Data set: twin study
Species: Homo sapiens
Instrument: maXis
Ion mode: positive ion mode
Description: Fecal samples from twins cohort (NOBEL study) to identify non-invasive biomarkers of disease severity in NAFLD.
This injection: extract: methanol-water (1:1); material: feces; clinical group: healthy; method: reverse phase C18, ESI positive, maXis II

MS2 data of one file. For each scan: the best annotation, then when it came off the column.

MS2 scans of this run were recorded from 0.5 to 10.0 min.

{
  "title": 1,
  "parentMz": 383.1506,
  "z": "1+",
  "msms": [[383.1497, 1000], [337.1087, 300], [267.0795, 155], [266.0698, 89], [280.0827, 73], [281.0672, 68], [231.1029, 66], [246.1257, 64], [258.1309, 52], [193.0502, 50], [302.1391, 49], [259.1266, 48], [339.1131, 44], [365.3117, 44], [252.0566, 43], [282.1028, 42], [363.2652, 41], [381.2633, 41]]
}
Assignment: C22H24ClN2O2+; most likely C22H23ClN2O2 as [M+H]+. No structure assigned. Likely class: Benzazepines. Elutes at 3.32 min.
Peak assignments: m/z 383.1497 precursor; m/z 337.1087 C20H18ClN2O+ (C2H6O lost); m/z 302.1391 C20H18N2O+•; m/z 282.1028 C18H17ClN+; m/z 267.0795 C17H14ClN+•; m/z 266.0698 C17H13ClN+; m/z 252.0566 C16H11ClN+; m/z 246.1257 C18H16N+; m/z 231.1029 C17H13N+•; m/z 193.0502 C10H10ClN2+
Structure candidates for C22H23ClN2O2 [M+H]+, most likely first: CCOC(=O)N1CC=C(C2c3ccc(Cl)cc3CCc3cccnc32)CC1: 20%; CCOC(=O)N1CCC(=C2c3cc(Cl)ccc3CCc3cccnc32)CC1: 5%; something else: 75%

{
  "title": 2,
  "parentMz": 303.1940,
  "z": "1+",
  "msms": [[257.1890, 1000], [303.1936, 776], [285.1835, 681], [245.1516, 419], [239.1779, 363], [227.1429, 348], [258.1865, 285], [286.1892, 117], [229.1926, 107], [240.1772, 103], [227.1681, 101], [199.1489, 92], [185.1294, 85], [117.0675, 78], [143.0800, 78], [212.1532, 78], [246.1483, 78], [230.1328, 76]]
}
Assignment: Ion formula C19H27O3+; adduct and structure open. Elutes at 2.98 min.
Peak assignments: m/z 303.1936 precursor; m/z 285.1835 C19H25O2+ (H2O lost); m/z 257.1890 C18H25O+ (CH2O2 lost); m/z 245.1516 C16H21O2+ (C3H6O lost); m/z 239.1779 C18H23+ (CH2O2 + H2O lost); m/z 229.1926 C17H25+ (C2H2O3 lost); m/z 227.1429 C16H19O+ (C3H8O2 lost)

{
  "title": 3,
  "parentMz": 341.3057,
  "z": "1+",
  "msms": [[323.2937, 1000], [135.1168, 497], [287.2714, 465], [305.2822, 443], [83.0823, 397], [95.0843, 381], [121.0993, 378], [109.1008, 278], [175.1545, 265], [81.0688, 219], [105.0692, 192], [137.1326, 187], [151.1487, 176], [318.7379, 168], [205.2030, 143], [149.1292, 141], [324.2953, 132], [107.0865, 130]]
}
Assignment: Ion formula C21H41O3+; adduct and structure open. Elutes at 5.73 min.
Peak assignments: m/z 323.2937 C21H39O2+ (H2O lost); m/z 305.2822 C21H37O+ (2 H2O lost); m/z 287.2714 C21H35+ (3 H2O lost); m/z 137.1326 C10H17+; m/z 135.1168 C10H15+; m/z 109.1008 C8H13+; m/z 105.0692 C8H9+; m/z 95.0843 C7H11+; m/z 81.0688 C6H9+

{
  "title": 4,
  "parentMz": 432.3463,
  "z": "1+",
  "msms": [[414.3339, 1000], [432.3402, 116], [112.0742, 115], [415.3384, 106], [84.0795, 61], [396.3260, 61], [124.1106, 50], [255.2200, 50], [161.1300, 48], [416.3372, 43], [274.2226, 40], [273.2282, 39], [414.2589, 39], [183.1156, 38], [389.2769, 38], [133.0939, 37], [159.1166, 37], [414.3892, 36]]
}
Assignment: C27H46NO3+; most likely C27H45NO3 as [M+H]+. No structure assigned. Likely class: Steroids and steroid derivatives. Elutes at 3.07 min.
Peak assignments: m/z 432.3402 precursor; m/z 414.3339 C27H44NO2+ (H2O lost); m/z 396.3260 C27H42NO+ (2 H2O lost); m/z 124.1106 C8H14N+; m/z 112.0742 C6H10NO+; m/z 84.0795 C5H10N+
Structure candidates for C27H45NO3 [M+H]+, most likely first: Peimine, CC1CCC2N(C1)CC1C3CC4C(CC(O)C5CC(O)CCC54C)C3CCC1C2(C)O: 20%; CC1CNC2C(C)C3C(CC4C5CCC6CC(O)CCC6(C)C5CCC43C)OC2(O)C1: 14%; something else: 66%

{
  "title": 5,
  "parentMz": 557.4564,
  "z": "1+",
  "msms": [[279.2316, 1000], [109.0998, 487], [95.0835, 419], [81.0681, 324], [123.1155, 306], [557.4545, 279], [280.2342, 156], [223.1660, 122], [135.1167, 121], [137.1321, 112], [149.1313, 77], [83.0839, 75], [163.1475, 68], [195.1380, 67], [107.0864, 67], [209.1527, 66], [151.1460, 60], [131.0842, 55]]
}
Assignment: Ion formula C36H61O4+; adduct and structure open. Likely class: Fatty Acyls. Elutes at 6.03 min.
Peak assignments: m/z 557.4545 precursor; m/z 279.2316 C18H31O2+; m/z 209.1527 C13H21O2+; m/z 163.1475 C12H19+; m/z 149.1313 C11H17+; m/z 137.1321 C10H17+; m/z 135.1167 C10H15+; m/z 131.0842 C10H11+; m/z 123.1155 C9H15+; m/z 109.0998 C8H13+; m/z 83.0839 C6H11+

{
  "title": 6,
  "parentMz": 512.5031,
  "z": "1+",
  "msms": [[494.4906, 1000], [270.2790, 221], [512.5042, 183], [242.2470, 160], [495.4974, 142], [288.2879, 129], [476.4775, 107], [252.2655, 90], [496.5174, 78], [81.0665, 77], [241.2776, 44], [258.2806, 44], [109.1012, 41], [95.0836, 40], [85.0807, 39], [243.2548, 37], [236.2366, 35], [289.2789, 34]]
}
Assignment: C32H66NO3+; most likely C32H65NO3 as [M+H]+. No structure assigned. Elutes at 9.01 min.
Peak assignments: m/z 494.4906 C32H64NO2+ (H2O lost); m/z 476.4775 C32H62NO+ (2 H2O lost); m/z 288.2879 C17H38NO2+; m/z 270.2790 C17H36NO+; m/z 252.2655 C17H34N+; m/z 242.2470 C15H32NO+; m/z 109.1012 C8H13+

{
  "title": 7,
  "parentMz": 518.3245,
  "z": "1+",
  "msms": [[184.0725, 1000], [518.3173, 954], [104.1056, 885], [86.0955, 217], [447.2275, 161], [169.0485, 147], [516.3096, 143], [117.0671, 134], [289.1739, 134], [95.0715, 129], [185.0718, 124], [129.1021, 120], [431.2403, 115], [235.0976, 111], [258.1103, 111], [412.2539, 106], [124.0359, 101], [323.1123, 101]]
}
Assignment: Fragments are those of a lysophosphatidylcholine. Mass fits LPC 18:3, C26H48NO7P, as [M+H]+. Elutes at 4.27 min.
Peak assignments: m/z 518.3173 precursor; m/z 431.2403 C21H38NO6P+•; m/z 258.1103 C15H16NO3+; m/z 235.0976 C16H13NO+•; m/z 184.0725 C5H15NO4P+; m/z 169.0485 C8H9O4+; m/z 104.1056 C5H14NO+; m/z 86.0955 C5H12N+

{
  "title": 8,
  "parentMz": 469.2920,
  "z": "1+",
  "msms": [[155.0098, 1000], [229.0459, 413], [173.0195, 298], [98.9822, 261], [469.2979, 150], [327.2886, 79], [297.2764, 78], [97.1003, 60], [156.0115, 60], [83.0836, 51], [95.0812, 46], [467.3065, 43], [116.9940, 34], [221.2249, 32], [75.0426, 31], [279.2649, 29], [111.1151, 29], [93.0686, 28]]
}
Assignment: Lipid LPG O-16:1 (C22H45O8P, [M+H]+); chains and positions are not fixed. Elutes at 5.07 min.
Peak assignments: m/z 327.2886 C20H39O3+; m/z 297.2764 C19H37O2+; m/z 229.0459 C6H14O7P+; m/z 173.0195 C3H10O6P+; m/z 155.0098 C3H8O5P+; m/z 97.1003 C7H13+

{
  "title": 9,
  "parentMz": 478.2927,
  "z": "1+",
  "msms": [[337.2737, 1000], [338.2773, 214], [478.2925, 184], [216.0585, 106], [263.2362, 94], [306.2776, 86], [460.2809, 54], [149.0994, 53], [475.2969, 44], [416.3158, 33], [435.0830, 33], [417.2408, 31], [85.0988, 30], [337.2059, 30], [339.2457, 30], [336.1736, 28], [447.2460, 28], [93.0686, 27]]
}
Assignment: lysophosphatidylethanolamine; LPE 18:2; C23H44NO7P; [M+H]+. Elutes at 4.52 min.
Peak assignments: m/z 478.2925 precursor; m/z 460.2809 C23H43NO6P+ (H2O lost); m/z 337.2737 C21H37O3+; m/z 306.2776 C20H36NO+; m/z 263.2362 C18H31O+

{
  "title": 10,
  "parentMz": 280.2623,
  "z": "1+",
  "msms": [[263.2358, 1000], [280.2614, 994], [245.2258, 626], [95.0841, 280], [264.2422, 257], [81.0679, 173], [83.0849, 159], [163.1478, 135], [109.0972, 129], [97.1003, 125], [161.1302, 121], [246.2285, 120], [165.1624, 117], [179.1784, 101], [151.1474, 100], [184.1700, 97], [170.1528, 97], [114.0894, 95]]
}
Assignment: Ion formula C18H34NO+; adduct and structure open. Elutes at 5.85 min.
Peak assignments: m/z 280.2614 precursor; m/z 263.2358 C18H31O+ (NH3 lost); m/z 245.2258 C18H29+ (H2O + NH3 lost); m/z 179.1784 C13H23+; m/z 170.1528 C10H20NO+; m/z 165.1624 C12H21+; m/z 163.1478 C12H19+; m/z 151.1474 C11H19+; m/z 97.1003 C7H13+; m/z 95.0841 C7H11+; m/z 83.0849 C6H11+

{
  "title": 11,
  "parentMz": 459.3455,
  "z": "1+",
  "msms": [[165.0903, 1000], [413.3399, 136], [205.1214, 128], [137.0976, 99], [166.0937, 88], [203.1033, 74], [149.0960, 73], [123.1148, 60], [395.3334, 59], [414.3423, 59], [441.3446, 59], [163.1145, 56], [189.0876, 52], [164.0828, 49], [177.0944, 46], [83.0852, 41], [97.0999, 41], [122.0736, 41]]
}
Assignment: Ion formula C29H47O4+; adduct and structure open. Likely class: Prenol lipids. Elutes at 7.13 min.
Peak assignments: m/z 413.3399 C28H45O2+ (CH2O2 lost); m/z 205.1214 C13H17O2+; m/z 165.0903 C10H13O2+; m/z 149.0960 C10H13O+; m/z 97.0999 C7H13+; m/z 83.0852 C6H11+

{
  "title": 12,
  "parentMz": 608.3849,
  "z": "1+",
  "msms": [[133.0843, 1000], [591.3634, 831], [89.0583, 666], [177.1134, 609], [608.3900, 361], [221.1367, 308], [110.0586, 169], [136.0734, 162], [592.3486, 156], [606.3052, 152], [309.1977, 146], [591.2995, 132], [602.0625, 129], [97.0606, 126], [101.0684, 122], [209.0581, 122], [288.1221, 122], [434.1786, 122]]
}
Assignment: Ion formula C26H58NO14+; adduct and structure open. Likely class: Organooxygen compounds. Elutes at 2.60 min.
Peak assignments: m/z 592.3486 C25H54NO14+ (CH4 lost); m/z 288.1221 C16H18NO4+; m/z 221.1367 C10H21O5+; m/z 209.0581 C14H9O2+; m/z 177.1134 C11H15NO+•; m/z 133.0843 C6H13O3+; m/z 89.0583 C4H9O2+

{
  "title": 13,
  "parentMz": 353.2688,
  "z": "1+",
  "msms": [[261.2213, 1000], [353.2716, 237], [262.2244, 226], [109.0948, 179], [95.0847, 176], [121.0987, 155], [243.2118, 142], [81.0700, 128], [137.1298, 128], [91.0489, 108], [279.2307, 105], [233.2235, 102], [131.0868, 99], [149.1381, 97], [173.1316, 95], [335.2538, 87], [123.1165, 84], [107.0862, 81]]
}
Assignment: Ion formula C21H37O4+; adduct and structure open. Elutes at 5.54 min.
Peak assignments: m/z 335.2538 C21H35O3+ (H2O lost); m/z 279.2307 C18H31O2+ (C3H6O2 lost); m/z 261.2213 C18H29O+ (C3H8O3 lost); m/z 233.2235 C17H29+; m/z 173.1316 C13H17+; m/z 123.1165 C9H15+; m/z 95.0847 C7H11+; m/z 81.0700 C6H9+
